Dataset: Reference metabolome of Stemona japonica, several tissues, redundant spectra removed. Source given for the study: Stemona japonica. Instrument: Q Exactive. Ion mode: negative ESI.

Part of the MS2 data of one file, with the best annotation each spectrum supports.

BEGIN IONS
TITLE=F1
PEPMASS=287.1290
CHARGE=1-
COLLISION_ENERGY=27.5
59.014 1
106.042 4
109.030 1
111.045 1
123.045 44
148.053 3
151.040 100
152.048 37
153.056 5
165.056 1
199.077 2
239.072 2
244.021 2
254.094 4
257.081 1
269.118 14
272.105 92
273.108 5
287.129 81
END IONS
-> Assigned ions: 269.118 C17H17O3-, 151.040 C8H7O3-, 123.045 C7H7O2-. Composition C17H19O4-; not identified further.

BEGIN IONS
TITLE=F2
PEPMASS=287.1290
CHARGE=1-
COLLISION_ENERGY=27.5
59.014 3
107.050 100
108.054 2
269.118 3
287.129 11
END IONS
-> Composition C17H19O4-; not identified further.

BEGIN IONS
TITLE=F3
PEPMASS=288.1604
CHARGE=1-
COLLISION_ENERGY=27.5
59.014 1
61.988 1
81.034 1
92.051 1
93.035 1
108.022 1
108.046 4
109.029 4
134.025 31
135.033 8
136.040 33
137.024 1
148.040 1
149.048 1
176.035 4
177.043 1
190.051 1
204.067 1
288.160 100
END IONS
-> Assigned ions: 136.040 C7H6NO2-, 134.025 C7H4NO2-, 109.029 C6H5O2-, 108.046 C6H6NO-. Composition C17H22NO3-; not identified further.

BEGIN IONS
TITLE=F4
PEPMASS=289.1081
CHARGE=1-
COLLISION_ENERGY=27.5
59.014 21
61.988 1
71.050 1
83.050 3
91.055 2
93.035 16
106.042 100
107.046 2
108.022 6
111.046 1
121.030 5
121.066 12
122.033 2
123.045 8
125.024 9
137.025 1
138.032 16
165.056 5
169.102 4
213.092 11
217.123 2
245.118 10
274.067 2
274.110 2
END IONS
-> Composition C16H17O5-; not identified further.

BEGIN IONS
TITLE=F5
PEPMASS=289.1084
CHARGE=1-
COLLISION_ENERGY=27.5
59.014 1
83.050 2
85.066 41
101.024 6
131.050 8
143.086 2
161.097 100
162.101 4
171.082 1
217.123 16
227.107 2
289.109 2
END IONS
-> C16H17O5-; most likely C16H18O5 as [M-H]-. No structure assigned.

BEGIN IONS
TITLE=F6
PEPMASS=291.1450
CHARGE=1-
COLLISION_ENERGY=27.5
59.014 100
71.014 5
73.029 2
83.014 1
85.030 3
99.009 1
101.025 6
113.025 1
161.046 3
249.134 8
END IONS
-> Composition C13H23O7-; not identified further. Likely class: Fatty Acyls.

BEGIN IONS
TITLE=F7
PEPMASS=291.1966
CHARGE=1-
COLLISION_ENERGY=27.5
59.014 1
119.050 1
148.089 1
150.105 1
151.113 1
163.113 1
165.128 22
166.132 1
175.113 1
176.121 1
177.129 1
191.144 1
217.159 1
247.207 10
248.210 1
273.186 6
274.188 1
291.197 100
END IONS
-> C18H27O3-; most likely C18H28O3 as [M-H]-. No structure assigned. Likely class: Fatty Acyls.
Ranked candidates for C18H28O3 [M-H]-: 8-[3-oxo-2-[(E)-pent-2-enyl]cyclopenten-1-yl]octanoic acid, CCC=CCC1=C(CCCCCCCC(=O)O)CCC1=O, p=0.28; 10-OPDA, CCC=CCC1C=CC(=O)C1CCCCCCCC(=O)O, p=0.12; CCCCC=CC1CCC(=O)C1CC=CCCCC(=O)O, p=0.04; not listed, p=0.56

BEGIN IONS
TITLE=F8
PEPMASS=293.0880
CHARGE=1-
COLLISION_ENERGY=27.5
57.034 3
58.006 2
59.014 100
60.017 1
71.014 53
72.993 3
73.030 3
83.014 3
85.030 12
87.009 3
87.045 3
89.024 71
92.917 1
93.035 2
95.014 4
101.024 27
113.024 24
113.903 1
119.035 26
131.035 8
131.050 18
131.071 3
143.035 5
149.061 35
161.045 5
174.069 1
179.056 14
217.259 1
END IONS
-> Fragments: 149.061 C9H9O2-, 119.035 C4H7O4-, 101.024 C4H5O3-, 89.024 C3H5O3-, 71.014 C3H3O2-, 59.014 C2H3O2-. C11H17O9-; most likely C11H18O9 as [M-H]-. No structure assigned. Likely class: Organooxygen compounds.

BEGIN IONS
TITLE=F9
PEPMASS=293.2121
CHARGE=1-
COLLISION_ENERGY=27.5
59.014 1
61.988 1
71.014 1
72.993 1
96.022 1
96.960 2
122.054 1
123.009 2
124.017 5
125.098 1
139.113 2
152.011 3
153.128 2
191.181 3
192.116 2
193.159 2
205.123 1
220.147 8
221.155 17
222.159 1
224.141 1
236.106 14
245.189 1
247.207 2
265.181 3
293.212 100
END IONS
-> Fragments: 265.181 C16H25O3-, 247.207 C17H27O-, 221.155 C14H21O2-, 191.181 C14H23-. Composition C18H29O3-; not identified further.

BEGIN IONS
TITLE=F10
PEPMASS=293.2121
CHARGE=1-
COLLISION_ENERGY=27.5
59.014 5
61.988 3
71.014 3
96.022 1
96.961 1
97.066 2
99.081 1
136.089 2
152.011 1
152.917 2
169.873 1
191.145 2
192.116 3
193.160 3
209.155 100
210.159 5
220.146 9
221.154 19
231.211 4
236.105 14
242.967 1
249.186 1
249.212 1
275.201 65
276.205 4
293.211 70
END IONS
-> Composition C18H29O3-; not identified further. Likely class: Fatty Acyls.

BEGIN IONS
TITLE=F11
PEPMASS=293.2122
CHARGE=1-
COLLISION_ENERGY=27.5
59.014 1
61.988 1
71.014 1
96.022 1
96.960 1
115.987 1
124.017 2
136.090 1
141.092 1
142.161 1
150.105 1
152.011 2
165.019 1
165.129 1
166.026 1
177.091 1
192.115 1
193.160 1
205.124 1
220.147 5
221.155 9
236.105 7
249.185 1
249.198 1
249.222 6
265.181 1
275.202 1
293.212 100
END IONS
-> Main product ions: 265.181 C16H25O3-, 249.222 C17H29O-, 221.155 C14H21O2-, 165.129 C11H17O-. Composition C18H29O3-; not identified further.

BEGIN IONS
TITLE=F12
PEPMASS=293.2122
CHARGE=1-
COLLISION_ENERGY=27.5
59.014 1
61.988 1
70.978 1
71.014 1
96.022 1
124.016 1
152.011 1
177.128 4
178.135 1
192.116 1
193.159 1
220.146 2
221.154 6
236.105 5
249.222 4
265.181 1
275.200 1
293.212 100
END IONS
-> Composition C18H29O3-; not identified further.

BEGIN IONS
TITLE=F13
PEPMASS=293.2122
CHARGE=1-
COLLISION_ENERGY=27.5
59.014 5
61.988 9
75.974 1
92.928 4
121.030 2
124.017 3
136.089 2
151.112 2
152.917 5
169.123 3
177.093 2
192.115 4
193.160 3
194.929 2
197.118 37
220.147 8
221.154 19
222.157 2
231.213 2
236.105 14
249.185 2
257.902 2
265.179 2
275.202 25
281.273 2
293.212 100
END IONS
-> Composition C18H29O3-; not identified further. Likely class: Fatty Acyls.

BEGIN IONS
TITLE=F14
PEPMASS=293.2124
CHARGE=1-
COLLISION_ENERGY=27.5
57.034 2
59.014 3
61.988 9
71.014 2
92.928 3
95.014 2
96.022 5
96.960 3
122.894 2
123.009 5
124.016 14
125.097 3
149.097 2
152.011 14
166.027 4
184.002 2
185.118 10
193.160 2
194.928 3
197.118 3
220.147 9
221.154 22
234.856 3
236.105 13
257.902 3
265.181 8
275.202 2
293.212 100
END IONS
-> Composition C18H29O3-; not identified further.

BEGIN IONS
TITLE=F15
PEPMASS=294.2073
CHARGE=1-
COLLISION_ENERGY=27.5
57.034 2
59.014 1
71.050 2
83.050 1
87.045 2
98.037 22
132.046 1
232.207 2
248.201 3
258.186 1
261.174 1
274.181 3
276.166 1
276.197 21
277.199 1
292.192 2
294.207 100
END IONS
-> Composition C17H28NO3-; not identified further.

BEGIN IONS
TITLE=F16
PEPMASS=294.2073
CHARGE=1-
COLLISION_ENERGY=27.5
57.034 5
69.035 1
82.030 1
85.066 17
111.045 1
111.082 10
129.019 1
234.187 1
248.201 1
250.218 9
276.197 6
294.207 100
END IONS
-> Composition C17H28NO3-; not identified further.

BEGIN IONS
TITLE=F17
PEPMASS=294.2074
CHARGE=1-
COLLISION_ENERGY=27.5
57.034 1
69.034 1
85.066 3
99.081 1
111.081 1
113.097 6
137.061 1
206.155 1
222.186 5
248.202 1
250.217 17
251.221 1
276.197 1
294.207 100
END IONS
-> Composition C17H28NO3-; not identified further.

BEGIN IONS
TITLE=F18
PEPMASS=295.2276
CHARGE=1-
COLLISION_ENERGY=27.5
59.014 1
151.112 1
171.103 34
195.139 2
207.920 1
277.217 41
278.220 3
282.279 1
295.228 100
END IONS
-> Composition C18H31O3-; not identified further. Likely class: Fatty Acyls.

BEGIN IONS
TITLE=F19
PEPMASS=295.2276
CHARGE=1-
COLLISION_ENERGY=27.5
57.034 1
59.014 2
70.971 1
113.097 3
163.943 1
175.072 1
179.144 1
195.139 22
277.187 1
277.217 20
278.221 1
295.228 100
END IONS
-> Composition C18H31O3-; not identified further. Likely class: Fatty Acyls.

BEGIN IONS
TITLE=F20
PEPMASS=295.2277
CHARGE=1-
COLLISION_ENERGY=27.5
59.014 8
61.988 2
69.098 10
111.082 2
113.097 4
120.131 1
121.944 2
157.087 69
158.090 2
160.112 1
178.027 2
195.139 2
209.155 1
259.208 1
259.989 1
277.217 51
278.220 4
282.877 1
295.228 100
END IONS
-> Composition C18H31O3-; not identified further. Likely class: Fatty Acyls.

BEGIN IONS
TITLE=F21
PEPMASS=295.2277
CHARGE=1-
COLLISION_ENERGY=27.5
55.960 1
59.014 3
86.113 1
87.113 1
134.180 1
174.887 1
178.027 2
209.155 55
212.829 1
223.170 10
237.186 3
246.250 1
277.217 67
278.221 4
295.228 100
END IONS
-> Peaks explained: 277.217 C18H29O2-, 209.155 C13H21O2-. Composition C18H31O3-; not identified further. Likely class: Fatty Acyls.

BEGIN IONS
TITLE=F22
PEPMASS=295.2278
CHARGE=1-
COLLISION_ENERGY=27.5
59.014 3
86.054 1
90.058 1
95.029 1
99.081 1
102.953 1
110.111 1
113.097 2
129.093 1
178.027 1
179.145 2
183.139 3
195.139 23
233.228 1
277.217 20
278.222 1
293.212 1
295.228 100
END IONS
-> Composition C18H31O3-; not identified further. Likely class: Fatty Acyls.
